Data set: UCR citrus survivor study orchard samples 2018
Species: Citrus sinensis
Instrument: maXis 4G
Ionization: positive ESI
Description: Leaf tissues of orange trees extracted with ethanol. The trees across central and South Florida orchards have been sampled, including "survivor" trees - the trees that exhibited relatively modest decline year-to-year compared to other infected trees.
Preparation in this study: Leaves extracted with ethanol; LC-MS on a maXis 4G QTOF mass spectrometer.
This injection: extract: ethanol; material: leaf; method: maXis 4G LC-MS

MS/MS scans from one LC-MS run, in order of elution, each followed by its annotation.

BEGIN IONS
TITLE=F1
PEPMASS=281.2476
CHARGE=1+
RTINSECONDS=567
81.0697 28 C6H9+
83.0854 88 C6H11+
93.0692 14 C7H9+
95.0863 26 C7H11+
97.1004 100 C7H13+
109.1009 33 C8H13+
111.0808 19 C7H11O+
111.1164 77 C8H15+
121.1009 29 C9H13+
123.1174 20 C9H15+
125.1339 34
135.1172 19 C10H15+
147.1174 22 C11H15+
151.1125 18 C10H15O+
151.1488 18 C11H19+
153.1277 14 C10H17O+
163.1485 23 C12H19+
175.1492 19
179.1411 19
179.1793 16 C13H23+
189.1662 15
193.1599 16 C13H21O+ (C5H12O lost)
207.1753 21 C14H23O+ (C4H10O lost)
221.2292 17
245.2273 66 C18H29+ (2 H2O lost)
263.2369 96 C18H31O+ (H2O lost)
265.2539 26
281.2515 23
END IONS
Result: C18H33O2+; most likely C18H32O2 as [M+H]+. No structure assigned.

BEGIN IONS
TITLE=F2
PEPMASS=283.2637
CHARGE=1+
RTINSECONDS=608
81.0692 49 C6H9+
83.0854 72 C6H11+
85.1017 32 C6H13+
95.0854 34 C7H11+
97.1009 69 C7H13+
107.0880 20
109.1018 36 C8H13+
123.1152 18
125.0979 29
126.0991 24
135.1177 64 C10H15+
139.1136 49
149.1331 72 C11H17+
151.1495 19
153.1257 33
157.1232 23 C9H17O2+
167.1425 37 C11H19O+
171.1374 20 C10H19O2+
177.1654 20
181.1628 45
185.1525 25 C11H21O2+ (C7H14 lost)
195.1740 35 C13H23O+ (C5H12O lost)
205.1937 26 C15H25+ (C3H10O2 lost)
247.2437 96
248.2436 32
265.2542 100 C18H33O+ (H2O lost)
266.2565 42
283.2638 40 C18H35O2+ (precursor)
END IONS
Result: Ion formula C18H35O2+; adduct and structure open.

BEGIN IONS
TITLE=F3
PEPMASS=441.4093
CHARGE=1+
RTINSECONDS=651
95.0849 33 C7H11+
97.1024 31
105.0705 12 C8H9+
107.0825 10
109.1014 100 C8H13+
121.0993 32
123.1161 27 C9H15+
135.1162 37 C10H15+
137.1305 13
147.1221 11
149.1324 29 C11H17+
150.1358 11
151.1498 11
161.1328 28 C12H17+
163.1480 33 C12H19+
177.1627 15 C13H21+
179.1439 12 C12H19O+
189.1640 23 C14H21+
191.1799 60 C14H23+
203.1814 31
219.2128 24
223.0908 10
233.2271 37 C17H29+
234.2322 26
299.2724 15 C22H35+
423.3996 31 C31H51+ (H2O lost)
439.2346 12
441.4120 91 C31H53O+ (precursor)
END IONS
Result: Ion formula C31H53O+; adduct and structure open.

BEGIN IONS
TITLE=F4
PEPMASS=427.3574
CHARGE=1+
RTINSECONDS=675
81.0705 2 C6H9+
83.0854 10 C6H11+
93.0702 1 C7H9+
95.0835 1
97.1010 2 C7H13+
107.0877 1
109.1013 1 C8H13+
119.0854 1 C9H11+
133.1011 1 C10H13+
135.1176 1 C10H15+
145.1003 1 C11H13+
149.1315 1 C11H17+
157.0996 1
159.1180 1
161.0934 1
163.1473 1 C12H19+
173.1309 1
175.1478 1 C13H19+
197.1320 1 C15H17+
199.1463 1
253.1942 1 C19H25+
271.2029 1
409.3471 4 C29H45O+ (H2O lost)
410.3460 2
411.3635 1
425.2115 1
425.3822 1
427.3573 100 C29H47O2+ (precursor)
END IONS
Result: Ion formula C29H47O2+; adduct and structure open.

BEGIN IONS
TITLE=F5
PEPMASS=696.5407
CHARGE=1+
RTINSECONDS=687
105.0683 4
119.0840 6
121.1009 6 C9H13+
185.1315 6 C14H17+
201.0493 5
227.0287 4
229.0828 10
233.2274 7 C17H29+
237.2177 4
245.2538 4
250.2519 17 C17H32N+
262.2540 100 C18H32N+
263.2584 32
264.2604 5
265.0801 15
266.0833 5
272.2664 9
280.2684 11
396.2439 4
516.4801 19 C34H62NO2+
517.4872 12 C34H63NO2+•
518.5002 7
534.4907 19 C34H64NO3+
573.4790 8
693.4684 5
693.4921 6
693.5439 7
696.5429 71 C40H74NO8+ (precursor)
END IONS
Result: C40H74NO8+; most likely C40H73NO8 as [M+H]+. No structure assigned.

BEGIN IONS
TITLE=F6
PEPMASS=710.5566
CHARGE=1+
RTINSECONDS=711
81.0697 13 C6H9+
113.0578 16
195.1003 14 C11H15O3+
197.0699 23
211.0724 14
217.1262 14
227.0303 19
259.1423 16
262.2589 15
263.2545 14
264.2682 49 C18H34N+
276.2674 42 C19H34N+
283.2736 14
294.2775 22 C19H36NO+
310.1068 19
323.1146 14
369.1267 21
519.0934 13
530.4823 21 C39H62+•
534.4899 17 C34H64NO3+
692.2214 13
696.5396 28 C40H74NO8+ (CH2 lost)
707.1670 100
707.4489 33
708.1749 80
708.4538 20
708.4999 18
710.5588 48 C41H76NO8+ (precursor)
END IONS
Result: [M+H]+ of HexCer 35:3;O2, C41H75NO8 (rule-based lipid annotation).

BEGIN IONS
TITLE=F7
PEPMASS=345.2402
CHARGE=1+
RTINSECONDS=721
81.0309 47
82.0365 9
97.0644 7 C6H9O+
119.0945 8
123.0876 11
125.0591 57 C7H9O2+
141.1515 8
143.0682 11
144.0830 8
161.1351 7
164.1555 8
165.1643 8 C12H21+
179.0678 9
183.1120 17
191.1380 8
231.0836 8
243.0973 9
243.1744 100 C17H23O+
244.0655 8
244.1888 8
261.1806 9
285.2093 9
303.1575 7
313.1295 7
343.1281 10
343.1922 14
343.2226 22
345.2408 46 C22H33O3+ (precursor)
END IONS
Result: Ion formula C22H33O3+; adduct and structure open. May be an in-source fragment.

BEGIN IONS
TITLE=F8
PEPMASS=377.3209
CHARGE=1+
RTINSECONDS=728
81.0695 4 C6H9+
83.0861 8 C6H11+
109.1007 2 C8H13+
121.0998 2
123.1161 2 C9H15+
125.1322 11 C9H17+
143.0860 2 C11H11+
155.0872 2
157.1039 2
159.1144 2
183.1157 4 C14H15+
185.1312 2 C14H17+
197.1347 1
199.1510 3
211.1481 4 C16H19+
213.1647 2 C16H21+
225.1638 2 C17H21+
227.1763 1
237.1616 2
251.1806 8 C19H23+
252.1851 6
253.1967 10
254.1964 2
293.2277 6 C22H29+ (C6H12 lost)
297.2646 1
298.2585 2
313.1431 5
377.3212 100 C28H41+ (precursor)
END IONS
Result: Ion formula C28H41+; adduct and structure open.
Structure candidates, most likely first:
CC(C)C(C)C=CC(C)C1CCC2C3=CC=C4C=CCCC4(C)C3=CCC21C as [M+H]+, p=10%
1alpha-hydroxyvitamin D2, C=C1C(=CC=C2CCCC3(C)C2CCC3C(C)C=CC(C)C(C)C)CC(O)CC1O as [M+H-2H2O]+, p=3%
none of these, p=87%

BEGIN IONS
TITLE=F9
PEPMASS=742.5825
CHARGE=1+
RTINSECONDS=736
123.0414 7
148.9977 13
175.1536 7
233.2248 6 C17H29+
250.2538 8 C17H32N+
262.2531 100 C18H32N+
263.2594 28
280.2623 18 C18H34NO+
290.2862 25
291.2812 9
304.1516 6
304.2639 6 C20H34NO+
305.2731 10 C20H35NO+•
308.2899 14
335.2559 7 C21H35O3+
495.3508 6 C25H51O9+
532.5159 6
544.5020 21 C40H64+•
545.5178 6
562.5164 75 C36H68NO3+
563.5237 21
564.5248 8
724.5713 46 C42H78NO8+ (H2O lost)
725.5805 37 C42H79NO8+•
726.5785 7
739.3467 6
739.5341 7
740.5591 6
END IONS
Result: C42H80NO9+; most likely C42H79NO9 as [M+H]+. No structure assigned.

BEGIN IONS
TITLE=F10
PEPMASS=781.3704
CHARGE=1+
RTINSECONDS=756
194.1035 4
267.0681 4
313.2779 4
334.1151 5
341.1618 3
387.1556 5 C23H24NaO4+
388.1629 5
402.1743 8
453.3402 3
643.2239 4
669.2405 4
670.2892 4
671.2530 5
683.2599 3
684.3046 6
685.3076 4
695.3019 8
696.3002 7
697.2761 27 C42H42NaO8+ (C6H12 lost)
698.2794 15
699.2817 6
712.3013 100 C43H45NaO8+•
713.3057 61 C43H46NaO8+ (C5H8 lost)
714.3120 15
715.3146 4
778.5807 24
779.5717 15
781.3700 100 C48H54NaO8+ (precursor)
END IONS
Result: C48H54NaO8+; most likely C48H54O8 as [M+Na]+. No structure assigned.
Structure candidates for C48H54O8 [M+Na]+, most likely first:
Marshdimerin, C=CC(C)(C)Oc1c2c(c(Oc3c4c(c(C(C)(C)C=C)c5oc(=O)c(C(C)(C)C=C)cc35)OC(C)(C)C=C4)c3oc(=O)c(C(C)(C)C=C)cc13)OC(C)(C)C=C2, p=23%
C=CC(C)(C)c1cc2c3c4c(c(C(C)(C)C=C)c2oc1=O)OC(C)(C)C1Oc2c5c(c(C(C)(C)C=C)c6oc(=O)c(C(C)(C)C=C)cc26)OC(C)(C)C(O3)C5C41, p=3%
none of these, p=74%

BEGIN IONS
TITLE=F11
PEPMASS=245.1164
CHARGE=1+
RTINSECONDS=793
107.9643 2
117.9900 2
118.9687 2
121.0618 1
124.0881 5
126.9634 1
131.0480 2 C9H7O+
132.0456 2
143.0503 3
145.0620 2
159.0444 5 C10H7O2+ (C5H10O lost)
173.0534 2
174.0645 3
175.0367 3
177.0543 5 C10H9O3+ (C5H8 lost)
184.0508 2
187.0395 4 C11H7O3+ (C4H10 lost)
187.0701 2
188.0733 3
189.0538 21 C11H9O3+ (C4H8 lost)
190.0560 7
198.0614 1
203.0793 2
215.0694 2 C13H11O3+ (C2H6 lost)
228.2680 2
229.0860 1 C14H13O3+ (CH4 lost)
243.1002 5
245.1165 100 C15H17O3+ (precursor)
END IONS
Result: Ion formula C15H17O3+; adduct and structure open. Likely class: Coumarins and derivatives.
Structure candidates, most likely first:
Osthole, COc1ccc2ccc(=O)oc2c1CC=C(C)C as [M+H]+, p=8%
7-methoxy-8-(3-methylbut-3-enyl)chromen-2-one, C=C(C)CCc1c(OC)ccc2ccc(=O)oc12 as [M+H]+, p=5%
Osthol, COc1ccc2ccc(=O)oc2c1CCC(C)(C)O as [M+H-H2O]+, p=3%
none of these, p=84%
